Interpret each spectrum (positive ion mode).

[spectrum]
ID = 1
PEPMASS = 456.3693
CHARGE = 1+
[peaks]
81.070,87 C6H9+|83.086,27|93.070,52 C7H9+|
95.086,114 C7H11+|107.086,105 C8H11+|109.101,63 C8H13+|
111.117,999 C8H15+|119.085,45 C9H11+|121.101,49 C9H13+|
123.117,49 C9H15+|133.101,40|135.117,68 C10H15+|
145.101,45 C11H13+|153.091,50 C9H13O2+|167.107,97 C10H15O2+|
199.169,777 C12H23O2+|223.170,236 C14H23O2+|339.268,49 C24H35O+|
357.280,133 C24H37O2+|375.290,109 C24H39O3+|389.305,139 C25H41O3+|
407.316,226 C25H43O4+
Call: Ion formula probably C26H50NO5+. tR 686 s.

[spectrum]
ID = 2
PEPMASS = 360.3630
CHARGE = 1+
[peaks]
91.054,354 C7H7+|268.300,256 C18H38N+|360.363,999 C25H46N+ (precursor)
Call: [M]+ of C25H46N: Cetalkonium, CCCCCCCCCCCCCCCC[N+](C)(C)Cc1ccccc1, or an isomer much like it. Likely class: Benzene and substituted derivatives. tR 769 s.
Structure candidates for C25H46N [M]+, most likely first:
Cetalkonium, CCCCCCCCCCCCCCCC[N+](C)(C)Cc1ccccc1, p=94%
not listed, p=6%

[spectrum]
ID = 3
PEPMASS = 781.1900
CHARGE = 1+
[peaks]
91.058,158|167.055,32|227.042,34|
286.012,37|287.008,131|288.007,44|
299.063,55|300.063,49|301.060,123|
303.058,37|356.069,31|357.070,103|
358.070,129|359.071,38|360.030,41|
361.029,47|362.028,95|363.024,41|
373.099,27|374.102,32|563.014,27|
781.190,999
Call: Unknown. tR 759 s.

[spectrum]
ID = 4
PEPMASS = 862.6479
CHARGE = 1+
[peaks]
83.086,38|85.101,169 C6H13+|87.044,152 C4H7O2+|
89.060,999 C4H9O2+|97.101,61 C7H13+|111.117,35|
117.091,122 C6H13O2+|131.070,48 C6H11O3+|133.086,594|
161.118,29|175.097,32|177.112,205 C8H17O4+|
221.139,33|299.295,48 C19H39O2+|447.350,49
Call: Ion C43H92NO15+, likely [M+NH4]+ of C43H88O15; structure open. Likely class: Organooxygen compounds. tR 687 s.
Structure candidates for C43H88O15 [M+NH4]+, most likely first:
CCCCCCCCCCCCCCCOCCOCCOCCOCCOCCOCCOCCOCCOCCOCCOCCOCCOCCOCCO, p=30%
not listed, p=70%

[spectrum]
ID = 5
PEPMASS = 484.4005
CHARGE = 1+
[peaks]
79.054,75 C6H7+|81.070,471 C6H9+|83.086,126 C6H11+|
93.070,125 C7H9+|95.086,535 C7H11+|107.086,188 C8H11+|
109.101,258 C8H13+|119.086,174 C9H11+|121.101,257 C9H13+|
123.117,176 C9H15+|131.086,63 C10H11+|133.101,132|
135.117,175 C10H15+|145.102,183 C11H13+|147.117,129 C11H15+|
149.132,136 C11H17+|161.133,69 C12H17+|367.300,171 C26H39O+|
385.310,769 C26H41O2+|403.321,529 C26H43O3+|417.337,870 C27H45O3+|
435.347,999 C27H47O4+
Call: Composition C28H54NO5+; not identified further. tR 709 s.

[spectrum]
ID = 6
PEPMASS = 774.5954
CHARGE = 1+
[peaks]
83.086,40 C6H11+|85.101,171 C6H13+|87.044,118 C4H7O2+|
89.060,999 C4H9O2+|97.101,54 C7H13+|111.117,45 C8H15+|
117.091,93 C6H13O2+|131.070,33|133.086,516|
161.117,21|177.112,148 C8H17O4+|221.139,25|
299.293,35|447.347,44|774.591,20 C39H84NO13+ (precursor)
Call: Ion C39H84NO13+, likely [M+NH4]+ of C39H80O13; structure open. Likely class: Organooxygen compounds. tR 689 s.
Structure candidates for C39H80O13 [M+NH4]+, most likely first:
CCCCCCCCCCCCCCCOCCOCCOCCOCCOCCOCCOCCOCCOCCOCCOCCOCCO, p=49%
not listed, p=51%

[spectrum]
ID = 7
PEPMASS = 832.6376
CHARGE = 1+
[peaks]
83.086,29|85.102,186 C6H13+|87.044,151 C4H7O2+|
89.060,999 C4H9O2+|97.101,47 C7H13+|99.118,24|
117.091,96 C6H13O2+|131.071,23|133.086,626|
177.113,200 C8H17O4+|336.401,22|357.335,22|
393.861,24|429.094,21|515.080,24
Call: Ion C42H90NO14+, likely [M+NH4]+ of C42H86O14; structure open. Likely class: Organooxygen compounds. tR 706 s.
Structure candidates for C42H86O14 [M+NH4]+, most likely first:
CCCCCCCCCCCCCCCCOCCOCCOCCOCCOCCOCCOCCOCCOCCOCCOCCOCCOCCO, p=30%
not listed, p=70%

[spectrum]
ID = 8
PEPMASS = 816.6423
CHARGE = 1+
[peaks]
83.086,48 C6H11+|85.101,163 C6H13+|87.044,110 C4H7O2+|
89.060,999 C4H9O2+|97.101,66 C7H13+|111.117,52 C8H15+|
117.091,94 C6H13O2+|131.070,37|133.086,564|
177.112,170 C8H17O4+|341.342,31|447.348,57 C28H47O4+|
816.637,29 C42H90NO13+ (precursor)
Call: Ion C42H90NO13+, likely [M+NH4]+ of C42H86O13; structure open. Likely class: Organooxygen compounds. tR 749 s.
Structure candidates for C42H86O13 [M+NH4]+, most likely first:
CCCCCCCCCCCCCCCCCCOCCOCCOCCOCCOCCOCCOCCOCCOCCOCCOCCOCCO, p=30%
not listed, p=70%

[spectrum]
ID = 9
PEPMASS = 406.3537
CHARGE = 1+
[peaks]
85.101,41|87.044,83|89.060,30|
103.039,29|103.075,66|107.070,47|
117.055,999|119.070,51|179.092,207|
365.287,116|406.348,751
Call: Unassigned. tR 710 s.

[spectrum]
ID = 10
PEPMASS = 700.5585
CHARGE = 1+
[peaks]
81.070,26|83.086,44 C6H11+|85.101,173 C6H13+|
87.044,75 C4H7O2+|89.060,999 C4H9O2+|97.101,71 C7H13+|
111.117,24|117.091,84 C6H13O2+|133.086,532|
177.112,178 C8H17O4+|221.139,20|313.309,29|
371.225,24|459.281,30|479.678,20|
683.517,36
Call: Ion C36H78NO11+, likely [M+NH4]+ of C36H74O11; structure open. Likely class: Organooxygen compounds. tR 708 s.
Structure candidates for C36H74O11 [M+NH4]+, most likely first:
CCCCCCCCCCCCCCCCOCCOCCOCCOCCOCCOCCOCCOCCOCCOCCO, p=50%
not listed, p=50%

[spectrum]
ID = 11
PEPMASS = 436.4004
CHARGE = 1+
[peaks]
81.070,29|83.086,34|85.101,171 C6H13+|
89.060,999|95.086,71 C7H11+|97.101,72 C7H13+|
99.117,20|107.070,76 C4H11O3+|133.086,443|
140.107,113|151.097,64 C6H15O4+|172.133,218 C9H18NO2+|
172.170,113 C10H22NO+|177.112,90|195.123,352 C8H19O5+|
313.310,28|419.374,290 C24H51O5+|436.396,275 C24H54NO5+ (precursor)
Call: Composition C24H54NO5+; not identified further. Likely class: Organooxygen compounds. tR 713 s.

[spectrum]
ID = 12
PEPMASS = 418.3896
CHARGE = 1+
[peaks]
81.070,71 C6H9+|83.086,218 C6H11+|85.101,26|
87.044,28|89.060,999|95.086,58 C7H11+|
97.101,266 C7H13+|107.070,66 C4H11O3+|109.101,63 C8H13+|
111.117,120 C8H15+|125.133,49 C9H17+|133.086,345|
151.097,711 C6H15O4+|377.287,132|401.365,61
Call: Ion C24H52NO4+, likely [M+NH4]+ of C24H48O4; structure open. Likely class: Organooxygen compounds. tR 717 s.
Structure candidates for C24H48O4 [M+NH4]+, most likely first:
2-[2-[2-[(Z)-octadec-9-enoxy]ethoxy]ethoxy]ethanol, CCCCCCCCC=CCCCCCCCCOCCOCCOCCO, p=44%
not listed, p=56%

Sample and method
Source given for the study: environmental samples
Mass spectrometer: Q Exactive
This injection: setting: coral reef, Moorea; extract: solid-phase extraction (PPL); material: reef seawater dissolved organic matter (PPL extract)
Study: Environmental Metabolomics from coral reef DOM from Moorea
